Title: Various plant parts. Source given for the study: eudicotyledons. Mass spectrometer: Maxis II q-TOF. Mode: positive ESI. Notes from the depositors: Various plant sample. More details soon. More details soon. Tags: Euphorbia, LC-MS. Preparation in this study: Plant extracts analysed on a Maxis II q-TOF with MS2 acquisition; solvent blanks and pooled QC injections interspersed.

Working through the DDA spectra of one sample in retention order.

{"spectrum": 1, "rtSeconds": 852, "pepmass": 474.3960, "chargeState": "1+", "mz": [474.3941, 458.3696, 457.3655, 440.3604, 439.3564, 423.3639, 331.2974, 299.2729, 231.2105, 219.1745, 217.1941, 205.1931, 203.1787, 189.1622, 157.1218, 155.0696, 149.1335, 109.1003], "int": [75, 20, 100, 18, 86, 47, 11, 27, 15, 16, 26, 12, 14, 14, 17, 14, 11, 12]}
C30H52NO3+; most likely C30H48O3 as [M+NH4]+. No structure assigned. Estimated probability 0.93.
Annotated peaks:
474.3941 C30H52NO3+ (precursor)
457.3655 C30H49O3+
439.3564 C30H47O2+
299.2729 C22H35+
231.2105 C17H27+
219.1745 C15H23O+
217.1941 C16H25+
203.1787 C15H23+
157.1218 C9H17O2+
155.0696 C8H11O3+
109.1003 C8H13+

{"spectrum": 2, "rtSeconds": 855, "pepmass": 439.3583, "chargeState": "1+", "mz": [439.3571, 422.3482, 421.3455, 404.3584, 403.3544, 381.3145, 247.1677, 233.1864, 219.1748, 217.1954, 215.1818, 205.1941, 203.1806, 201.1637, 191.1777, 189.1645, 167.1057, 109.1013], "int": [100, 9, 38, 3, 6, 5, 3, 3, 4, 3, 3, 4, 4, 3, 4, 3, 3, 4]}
Composition C30H47O2+; not identified further. Estimated probability 0.99.
Annotated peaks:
439.3571 C30H47O2+ (precursor)
421.3455 C30H45O+
381.3145 C27H41O+
219.1748 C15H23O+
217.1954 C16H25+
205.1941 C15H25+
201.1637 C15H21+
189.1645 C14H21+
167.1057 C10H15O2+
109.1013 C8H13+

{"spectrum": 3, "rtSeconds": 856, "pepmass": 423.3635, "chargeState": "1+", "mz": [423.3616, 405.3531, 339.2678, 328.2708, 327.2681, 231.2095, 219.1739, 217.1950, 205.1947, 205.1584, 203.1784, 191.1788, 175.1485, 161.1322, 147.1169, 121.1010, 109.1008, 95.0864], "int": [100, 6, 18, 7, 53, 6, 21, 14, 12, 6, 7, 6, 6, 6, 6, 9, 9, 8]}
Ion formula probably C30H47O+. Estimated probability 0.88.
Annotated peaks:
423.3616 C30H47O+ (precursor)
405.3531 C30H45+
339.2678 C24H35O+
327.2681 C23H35O+
231.2095 C17H27+
219.1739 C15H23O+
217.1950 C16H25+
205.1947 C15H25+
205.1584 C14H21O+
203.1784 C15H23+
191.1788 C14H23+
109.1008 C8H13+
95.0864 C7H11+

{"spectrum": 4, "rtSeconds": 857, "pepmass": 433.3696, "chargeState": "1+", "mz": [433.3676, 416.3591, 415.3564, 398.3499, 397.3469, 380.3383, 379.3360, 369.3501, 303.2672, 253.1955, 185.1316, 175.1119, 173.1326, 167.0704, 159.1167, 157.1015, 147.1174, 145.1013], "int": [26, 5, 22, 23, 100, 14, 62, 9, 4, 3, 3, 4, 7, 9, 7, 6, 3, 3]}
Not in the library, but it fragments like cholestan-6-oxo-3,5-diol (LMST01010126) (CC(C)CCCC(C)C1CCC2C3CC(=O)C4(O)CC(O)CCC4(C)C3CCC12C) offset by +14.0157 = +CH2. Formula C28H48O3, [M+H]+. The link is tentative.
Annotated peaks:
433.3676 C28H49O3+ (precursor)
415.3564 C28H47O2+
397.3469 C28H45O+
379.3360 C28H43+
369.3501 C27H45+
185.1316 C14H17+
175.1119 C12H15O+
173.1326 C13H17+
159.1167 C12H15+
157.1015 C12H13+
145.1013 C11H13+

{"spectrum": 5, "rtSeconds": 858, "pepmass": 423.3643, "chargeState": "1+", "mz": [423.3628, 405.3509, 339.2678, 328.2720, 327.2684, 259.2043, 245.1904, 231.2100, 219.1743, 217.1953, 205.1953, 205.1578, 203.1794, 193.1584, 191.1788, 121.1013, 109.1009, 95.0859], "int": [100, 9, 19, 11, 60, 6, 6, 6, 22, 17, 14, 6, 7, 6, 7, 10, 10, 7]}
Ion formula probably C30H47O+. Estimated probability 0.88.
Annotated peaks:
423.3628 C30H47O+ (precursor)
405.3509 C30H45+
339.2678 C24H35O+
327.2684 C23H35O+
259.2043 C18H27O+
245.1904 C17H25O+
231.2100 C17H27+
219.1743 C15H23O+
217.1953 C16H25+
205.1953 C15H25+
205.1578 C14H21O+
203.1794 C15H23+
193.1584 C13H21O+
191.1788 C14H23+
109.1009 C8H13+
95.0859 C7H11+

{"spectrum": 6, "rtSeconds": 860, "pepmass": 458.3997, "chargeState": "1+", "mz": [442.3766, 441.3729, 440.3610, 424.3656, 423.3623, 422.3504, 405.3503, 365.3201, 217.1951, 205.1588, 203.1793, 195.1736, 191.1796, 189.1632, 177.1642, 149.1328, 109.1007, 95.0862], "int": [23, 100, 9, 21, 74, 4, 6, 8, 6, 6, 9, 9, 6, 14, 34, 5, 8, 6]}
Composition C30H52NO2+; not identified further. Estimated probability 1.00.
Annotated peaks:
441.3729 C30H49O2+
423.3623 C30H47O+
405.3503 C30H45+
365.3201 C27H41+
217.1951 C16H25+
205.1588 C14H21O+
203.1793 C15H23+
195.1736 C13H23O+
191.1796 C14H23+
189.1632 C14H21+
177.1642 C13H21+
109.1007 C8H13+
95.0862 C7H11+

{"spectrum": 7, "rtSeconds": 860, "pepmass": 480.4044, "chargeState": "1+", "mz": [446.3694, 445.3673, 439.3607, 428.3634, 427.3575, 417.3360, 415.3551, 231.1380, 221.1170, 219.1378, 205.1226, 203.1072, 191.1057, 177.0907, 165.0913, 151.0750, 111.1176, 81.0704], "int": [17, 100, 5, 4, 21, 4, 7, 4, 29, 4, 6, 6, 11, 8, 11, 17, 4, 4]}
C29H54NO4+; most likely C29H50O4 as [M+NH4]+. No structure assigned. Likely class: Prenol lipids. Estimated probability 0.98.
Annotated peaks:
445.3673 C29H49O3+
427.3575 C29H47O2+
417.3360 C27H45O3+
415.3551 C28H47O2+
221.1170 C13H17O3+
205.1226 C13H17O2+
203.1072 C13H15O2+
191.1057 C12H15O2+
177.0907 C11H13O2+
165.0913 C10H13O2+
151.0750 C9H11O2+
111.1176 C8H15+
81.0704 C6H9+

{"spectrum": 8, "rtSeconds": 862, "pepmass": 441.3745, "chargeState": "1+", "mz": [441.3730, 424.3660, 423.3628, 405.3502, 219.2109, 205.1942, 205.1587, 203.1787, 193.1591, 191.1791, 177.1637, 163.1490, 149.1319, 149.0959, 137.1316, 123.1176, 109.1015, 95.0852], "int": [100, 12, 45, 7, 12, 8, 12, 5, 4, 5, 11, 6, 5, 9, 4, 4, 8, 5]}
Composition C30H49O2+; not identified further. Estimated probability 1.00.
Annotated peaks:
441.3730 C30H49O2+ (precursor)
423.3628 C30H47O+
405.3502 C30H45+
219.2109 C16H27+
205.1942 C15H25+
205.1587 C14H21O+
203.1787 C15H23+
193.1591 C13H21O+
191.1791 C14H23+
177.1637 C13H21+
149.0959 C10H13O+
137.1316 C10H17+
109.1015 C8H13+
95.0852 C7H11+

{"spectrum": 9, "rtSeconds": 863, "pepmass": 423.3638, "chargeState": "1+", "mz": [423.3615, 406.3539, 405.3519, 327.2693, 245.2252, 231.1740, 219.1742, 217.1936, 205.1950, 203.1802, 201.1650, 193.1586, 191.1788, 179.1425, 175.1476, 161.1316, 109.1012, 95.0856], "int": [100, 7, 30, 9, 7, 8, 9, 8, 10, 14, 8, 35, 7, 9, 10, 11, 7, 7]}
Composition C30H47O+; not identified further. Estimated probability 1.00.
Annotated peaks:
423.3615 C30H47O+ (precursor)
405.3519 C30H45+
327.2693 C23H35O+
245.2252 C18H29+
231.1740 C16H23O+
219.1742 C15H23O+
205.1950 C15H25+
203.1802 C15H23+
193.1586 C13H21O+
191.1788 C14H23+
179.1425 C12H19O+
109.1012 C8H13+
95.0856 C7H11+

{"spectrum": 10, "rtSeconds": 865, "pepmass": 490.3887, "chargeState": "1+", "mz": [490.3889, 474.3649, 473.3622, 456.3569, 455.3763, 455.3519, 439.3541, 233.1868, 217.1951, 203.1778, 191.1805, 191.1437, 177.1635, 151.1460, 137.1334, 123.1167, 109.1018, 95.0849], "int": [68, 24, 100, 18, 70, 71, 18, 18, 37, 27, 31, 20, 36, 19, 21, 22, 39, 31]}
Composition C30H52NO4+; not identified further. Estimated probability 0.93.
Annotated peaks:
490.3889 C30H52NO4+ (precursor)
473.3622 C30H49O4+
455.3763 C30H49NO2+•
455.3519 C30H47O3+
217.1951 C16H25+
191.1437 C13H19O+
177.1635 C13H21+
137.1334 C10H17+
109.1018 C8H13+
95.0849 C7H11+

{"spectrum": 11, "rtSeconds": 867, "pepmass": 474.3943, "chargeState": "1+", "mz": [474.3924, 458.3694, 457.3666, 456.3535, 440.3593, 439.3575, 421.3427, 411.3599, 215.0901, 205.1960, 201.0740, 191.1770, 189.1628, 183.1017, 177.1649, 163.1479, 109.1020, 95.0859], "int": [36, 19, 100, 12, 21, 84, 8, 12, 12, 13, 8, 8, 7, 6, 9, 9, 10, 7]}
C30H52NO3+; most likely C30H48O3 as [M+NH4]+. No structure assigned. Estimated probability 0.96.
Annotated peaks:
474.3924 C30H52NO3+ (precursor)
457.3666 C30H49O3+
439.3575 C30H47O2+
411.3599 C29H47O+
205.1960 C15H25+
189.1628 C14H21+
183.1017 C10H15O3+
109.1020 C8H13+
95.0859 C7H11+

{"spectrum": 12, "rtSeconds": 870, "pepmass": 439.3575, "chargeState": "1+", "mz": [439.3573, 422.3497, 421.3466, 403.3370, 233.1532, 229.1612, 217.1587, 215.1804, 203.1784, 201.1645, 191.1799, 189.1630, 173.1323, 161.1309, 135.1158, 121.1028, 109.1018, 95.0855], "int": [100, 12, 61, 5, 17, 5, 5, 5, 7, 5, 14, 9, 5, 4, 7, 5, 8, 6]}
Composition C30H47O2+; not identified further. Likely class: Prenol lipids. Estimated probability 1.00.
Annotated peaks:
439.3573 C30H47O2+ (precursor)
421.3466 C30H45O+
403.3370 C30H43+
233.1532 C15H21O2+
217.1587 C15H21O+
215.1804 C16H23+
203.1784 C15H23+
201.1645 C15H21+
191.1799 C14H23+
189.1630 C14H21+
173.1323 C13H17+
109.1018 C8H13+
95.0855 C7H11+

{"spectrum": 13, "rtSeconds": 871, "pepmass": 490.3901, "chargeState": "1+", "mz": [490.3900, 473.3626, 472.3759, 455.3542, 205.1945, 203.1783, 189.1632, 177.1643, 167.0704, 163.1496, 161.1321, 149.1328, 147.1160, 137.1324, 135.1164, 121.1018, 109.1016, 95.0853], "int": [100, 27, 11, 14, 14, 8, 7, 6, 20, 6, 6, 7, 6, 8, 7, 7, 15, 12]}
Composition C30H52NO4+; not identified further. Estimated probability 1.00.
Annotated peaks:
490.3900 C30H52NO4+ (precursor)
473.3626 C30H49O4+
472.3759 C30H50NO3+
455.3542 C30H47O3+
205.1945 C15H25+
203.1783 C15H23+
189.1632 C14H21+
177.1643 C13H21+
167.0704 C9H11O3+
137.1324 C10H17+
109.1016 C8H13+
95.0853 C7H11+

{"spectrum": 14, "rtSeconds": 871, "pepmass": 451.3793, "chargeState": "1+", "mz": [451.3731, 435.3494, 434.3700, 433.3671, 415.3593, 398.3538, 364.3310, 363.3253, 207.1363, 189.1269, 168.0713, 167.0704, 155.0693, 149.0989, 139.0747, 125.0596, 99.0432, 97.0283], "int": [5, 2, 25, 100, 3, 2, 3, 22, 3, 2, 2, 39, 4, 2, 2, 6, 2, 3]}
C28H51O4+; most likely C28H50O4 as [M+H]+. No structure assigned. Estimated probability 0.81.
Annotated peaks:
451.3731 C28H51O4+ (precursor)
433.3671 C28H49O3+
363.3253 C24H43O2+
167.0704 C9H11O3+
125.0596 C7H9O2+

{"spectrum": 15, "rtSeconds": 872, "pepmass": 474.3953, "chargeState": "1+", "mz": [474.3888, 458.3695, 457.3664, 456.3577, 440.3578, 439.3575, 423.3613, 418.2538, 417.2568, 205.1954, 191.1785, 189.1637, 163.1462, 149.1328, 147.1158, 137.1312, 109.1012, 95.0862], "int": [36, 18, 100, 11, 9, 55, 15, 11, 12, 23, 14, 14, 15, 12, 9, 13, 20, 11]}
Composition C30H52NO3+; not identified further. Estimated probability 1.00.
Annotated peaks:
474.3888 C30H52NO3+ (precursor)
457.3664 C30H49O3+
456.3577 C30H48O3+•
439.3575 C30H47O2+
205.1954 C15H25+
191.1785 C14H23+
189.1637 C14H21+
109.1012 C8H13+
95.0862 C7H11+

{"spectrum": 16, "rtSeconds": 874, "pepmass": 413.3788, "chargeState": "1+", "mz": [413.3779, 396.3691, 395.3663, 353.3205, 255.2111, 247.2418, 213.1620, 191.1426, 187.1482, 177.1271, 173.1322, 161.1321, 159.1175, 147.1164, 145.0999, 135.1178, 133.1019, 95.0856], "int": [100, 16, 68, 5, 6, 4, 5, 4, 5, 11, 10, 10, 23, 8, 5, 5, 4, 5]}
Composition C29H49O+; not identified further. Likely class: Steroids and steroid derivatives. Estimated probability 0.99.
Annotated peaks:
413.3779 C29H49O+ (precursor)
395.3663 C29H47+
353.3205 C26H41+
255.2111 C19H27+
247.2418 C18H31+
191.1426 C13H19O+
187.1482 C14H19+
177.1271 C12H17O+
173.1322 C13H17+
159.1175 C12H15+
95.0856 C7H11+

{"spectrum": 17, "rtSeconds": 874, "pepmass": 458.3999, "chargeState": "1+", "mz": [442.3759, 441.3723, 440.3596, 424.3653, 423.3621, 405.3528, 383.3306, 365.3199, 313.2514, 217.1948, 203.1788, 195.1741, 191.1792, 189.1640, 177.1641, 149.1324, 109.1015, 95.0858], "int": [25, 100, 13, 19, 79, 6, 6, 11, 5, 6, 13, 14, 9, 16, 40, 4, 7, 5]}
Composition C30H52NO2+; not identified further. Estimated probability 1.00.
Annotated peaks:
441.3723 C30H49O2+
423.3621 C30H47O+
405.3528 C30H45+
383.3306 C27H43O+
365.3199 C27H41+
313.2514 C22H33O+
217.1948 C16H25+
203.1788 C15H23+
195.1741 C13H23O+
191.1792 C14H23+
189.1640 C14H21+
177.1641 C13H21+
109.1015 C8H13+
95.0858 C7H11+

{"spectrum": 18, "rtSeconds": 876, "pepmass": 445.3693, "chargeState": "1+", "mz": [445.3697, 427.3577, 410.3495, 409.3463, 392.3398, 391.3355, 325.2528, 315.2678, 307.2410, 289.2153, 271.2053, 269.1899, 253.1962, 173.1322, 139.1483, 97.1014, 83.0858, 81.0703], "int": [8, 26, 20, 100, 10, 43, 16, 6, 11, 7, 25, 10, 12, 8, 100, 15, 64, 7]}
Composition C29H49O3+; not identified further. Likely class: Steroids and steroid derivatives. Estimated probability 0.97.
Annotated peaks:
445.3697 C29H49O3+ (precursor)
427.3577 C29H47O2+
409.3463 C29H45O+
391.3355 C29H43+
315.2678 C22H35O+
289.2153 C19H29O2+
271.2053 C19H27O+
173.1322 C13H17+
139.1483 C10H19+
97.1014 C7H13+
83.0858 C6H11+
81.0703 C6H9+

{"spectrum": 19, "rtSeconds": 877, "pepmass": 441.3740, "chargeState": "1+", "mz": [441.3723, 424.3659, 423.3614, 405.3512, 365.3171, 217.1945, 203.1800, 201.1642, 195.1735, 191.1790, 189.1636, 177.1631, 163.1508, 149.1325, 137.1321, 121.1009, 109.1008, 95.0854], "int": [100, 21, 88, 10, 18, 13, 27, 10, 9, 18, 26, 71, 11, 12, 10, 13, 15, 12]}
Composition C30H49O2+; not identified further. Estimated probability 1.00.
Annotated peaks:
441.3723 C30H49O2+ (precursor)
423.3614 C30H47O+
405.3512 C30H45+
217.1945 C16H25+
203.1800 C15H23+
201.1642 C15H21+
195.1735 C13H23O+
191.1790 C14H23+
189.1636 C14H21+
177.1631 C13H21+
137.1321 C10H17+
109.1008 C8H13+
95.0854 C7H11+

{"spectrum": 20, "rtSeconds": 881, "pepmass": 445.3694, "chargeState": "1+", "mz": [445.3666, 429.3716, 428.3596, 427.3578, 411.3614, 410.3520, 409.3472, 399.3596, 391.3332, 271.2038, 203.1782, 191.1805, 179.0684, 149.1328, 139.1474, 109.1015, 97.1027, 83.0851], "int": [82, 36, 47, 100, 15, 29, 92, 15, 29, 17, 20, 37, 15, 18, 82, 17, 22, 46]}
Ion formula probably C29H49O3+. Likely class: Steroids and steroid derivatives. Estimated probability 0.89.
Annotated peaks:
445.3666 C29H49O3+ (precursor)
427.3578 C29H47O2+
409.3472 C29H45O+
191.1805 C14H23+
139.1474 C10H19+
109.1015 C8H13+
83.0851 C6H11+

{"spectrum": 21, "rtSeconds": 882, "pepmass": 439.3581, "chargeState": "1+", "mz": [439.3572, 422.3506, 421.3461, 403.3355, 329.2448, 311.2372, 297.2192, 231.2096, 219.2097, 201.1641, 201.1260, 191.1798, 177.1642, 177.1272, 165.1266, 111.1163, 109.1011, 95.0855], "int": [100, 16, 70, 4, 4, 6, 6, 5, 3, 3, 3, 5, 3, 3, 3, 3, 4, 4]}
Composition C30H47O2+; not identified further. Estimated probability 0.99.
Annotated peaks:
439.3572 C30H47O2+ (precursor)
421.3461 C30H45O+
403.3355 C30H43+
311.2372 C22H31O+
231.2096 C17H27+
219.2097 C16H27+
201.1641 C15H21+
191.1798 C14H23+
177.1642 C13H21+
177.1272 C12H17O+
165.1266 C11H17O+
111.1163 C8H15+
109.1011 C8H13+
95.0855 C7H11+

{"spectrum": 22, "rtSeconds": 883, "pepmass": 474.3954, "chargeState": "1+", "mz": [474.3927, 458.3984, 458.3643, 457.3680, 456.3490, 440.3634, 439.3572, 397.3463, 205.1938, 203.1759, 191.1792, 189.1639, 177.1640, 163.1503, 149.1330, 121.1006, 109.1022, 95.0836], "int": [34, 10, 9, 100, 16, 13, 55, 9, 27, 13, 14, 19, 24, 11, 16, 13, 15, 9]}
C30H52NO3+; most likely C30H48O3 as [M+NH4]+. No structure assigned. Estimated probability 0.95.
Annotated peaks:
474.3927 C30H52NO3+ (precursor)
458.3643 C29H48NO3+
457.3680 C30H49O3+
439.3572 C30H47O2+
397.3463 C28H45O+
191.1792 C14H23+
189.1639 C14H21+
177.1640 C13H21+

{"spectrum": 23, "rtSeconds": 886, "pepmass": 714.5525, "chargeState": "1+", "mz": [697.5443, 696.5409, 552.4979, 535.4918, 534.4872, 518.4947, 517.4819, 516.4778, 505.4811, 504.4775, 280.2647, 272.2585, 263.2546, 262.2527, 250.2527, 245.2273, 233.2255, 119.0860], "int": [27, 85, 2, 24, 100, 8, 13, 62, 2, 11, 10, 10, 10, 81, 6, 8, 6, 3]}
C40H76NO9+; most likely C40H75NO9 as [M+H]+. No structure assigned. Likely class: Sphingolipids. Estimated probability 0.99.
Annotated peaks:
696.5409 C40H74NO8+
534.4872 C34H64NO3+
518.4947 C34H64NO2+
516.4778 C34H62NO2+
504.4775 C33H62NO2+
280.2647 C18H34NO+
272.2585 C16H34NO2+
262.2527 C18H32N+
250.2527 C17H32N+
245.2273 C18H29+
233.2255 C17H29+

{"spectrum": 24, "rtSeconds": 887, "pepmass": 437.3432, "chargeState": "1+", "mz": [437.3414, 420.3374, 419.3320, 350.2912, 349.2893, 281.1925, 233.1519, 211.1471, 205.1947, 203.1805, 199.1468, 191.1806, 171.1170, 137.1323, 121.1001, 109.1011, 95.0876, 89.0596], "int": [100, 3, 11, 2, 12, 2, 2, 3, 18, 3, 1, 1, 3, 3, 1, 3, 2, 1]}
Ion formula probably C30H45O2+. Estimated probability 0.65.
Annotated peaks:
437.3414 C30H45O2+ (precursor)
419.3320 C30H43O+
349.2893 C26H37+
211.1471 C16H19+
205.1947 C15H25+
203.1805 C15H23+
171.1170 C13H15+
137.1323 C10H17+
109.1011 C8H13+

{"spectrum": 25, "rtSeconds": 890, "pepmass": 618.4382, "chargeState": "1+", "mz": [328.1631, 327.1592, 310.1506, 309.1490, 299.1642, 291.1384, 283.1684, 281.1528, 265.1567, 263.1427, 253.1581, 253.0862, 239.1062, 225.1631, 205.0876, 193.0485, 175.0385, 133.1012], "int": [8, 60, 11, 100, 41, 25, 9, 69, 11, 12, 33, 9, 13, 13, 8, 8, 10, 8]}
C36H60NO7+; most likely C36H56O7 as [M+NH4]+. No structure assigned. Estimated probability 0.96.
Annotated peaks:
327.1592 C20H23O4+
309.1490 C20H21O3+
299.1642 C19H23O3+
291.1384 C20H19O2+
283.1684 C19H23O2+
281.1528 C19H21O2+
263.1427 C19H19O+
253.1581 C18H21O+
253.0862 C16H13O3+
239.1062 C16H15O2+
225.1631 C17H21+
193.0485 C10H9O4+
175.0385 C10H7O3+

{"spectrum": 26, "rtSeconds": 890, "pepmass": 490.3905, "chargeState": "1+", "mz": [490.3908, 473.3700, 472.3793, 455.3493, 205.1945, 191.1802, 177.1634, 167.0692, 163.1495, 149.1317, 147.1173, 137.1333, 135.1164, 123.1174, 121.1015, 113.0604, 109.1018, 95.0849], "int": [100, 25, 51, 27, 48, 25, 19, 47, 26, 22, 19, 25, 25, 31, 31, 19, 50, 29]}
Composition C30H52NO4+; not identified further. Estimated probability 1.00.
Annotated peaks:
490.3908 C30H52NO4+ (precursor)
472.3793 C30H50NO3+
205.1945 C15H25+
191.1802 C14H23+
177.1634 C13H21+
137.1333 C10H17+
113.0604 C6H9O2+
109.1018 C8H13+
95.0849 C7H11+

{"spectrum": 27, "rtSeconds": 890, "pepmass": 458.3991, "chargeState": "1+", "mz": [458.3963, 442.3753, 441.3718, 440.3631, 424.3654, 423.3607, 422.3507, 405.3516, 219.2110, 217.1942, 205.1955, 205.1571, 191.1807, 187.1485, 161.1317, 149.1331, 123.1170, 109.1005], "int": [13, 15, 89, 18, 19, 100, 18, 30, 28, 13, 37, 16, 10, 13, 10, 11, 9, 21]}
C30H52NO2+; most likely C30H48O2 as [M+NH4]+. No structure assigned. Estimated probability 0.96.
Annotated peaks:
458.3963 C30H52NO2+ (precursor)
441.3718 C30H49O2+
440.3631 C30H48O2+•
423.3607 C30H47O+
405.3516 C30H45+
219.2110 C16H27+
217.1942 C16H25+
205.1955 C15H25+
187.1485 C14H19+
109.1005 C8H13+

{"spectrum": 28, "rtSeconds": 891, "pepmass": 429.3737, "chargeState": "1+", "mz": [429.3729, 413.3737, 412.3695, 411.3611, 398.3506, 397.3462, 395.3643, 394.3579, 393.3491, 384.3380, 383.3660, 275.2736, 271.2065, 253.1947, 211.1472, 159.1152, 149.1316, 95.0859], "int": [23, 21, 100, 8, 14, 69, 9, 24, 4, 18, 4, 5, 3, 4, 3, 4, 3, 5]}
Composition C29H49O2+; not identified further. Likely class: Steroids and steroid derivatives. Estimated probability 1.00.
Annotated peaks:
429.3729 C29H49O2+ (precursor)
412.3695 C29H48O+•
411.3611 C29H47O+
397.3462 C28H45O+
394.3579 C29H46+•
384.3380 C27H44O+•
275.2736 C20H35+
95.0859 C7H11+

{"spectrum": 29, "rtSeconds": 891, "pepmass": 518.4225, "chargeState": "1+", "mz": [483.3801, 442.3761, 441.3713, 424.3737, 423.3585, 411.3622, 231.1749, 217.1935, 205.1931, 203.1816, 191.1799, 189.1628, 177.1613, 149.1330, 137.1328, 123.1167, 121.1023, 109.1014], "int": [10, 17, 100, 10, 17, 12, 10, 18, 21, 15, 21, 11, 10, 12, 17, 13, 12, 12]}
C32H56NO4+; most likely C32H52O4 as [M+NH4]+. No structure assigned. Likely class: Prenol lipids. Estimated probability 0.96.
Annotated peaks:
441.3713 C30H49O2+
411.3622 C29H47O+
231.1749 C16H23O+
191.1799 C14H23+
189.1628 C14H21+
137.1328 C10H17+
109.1014 C8H13+
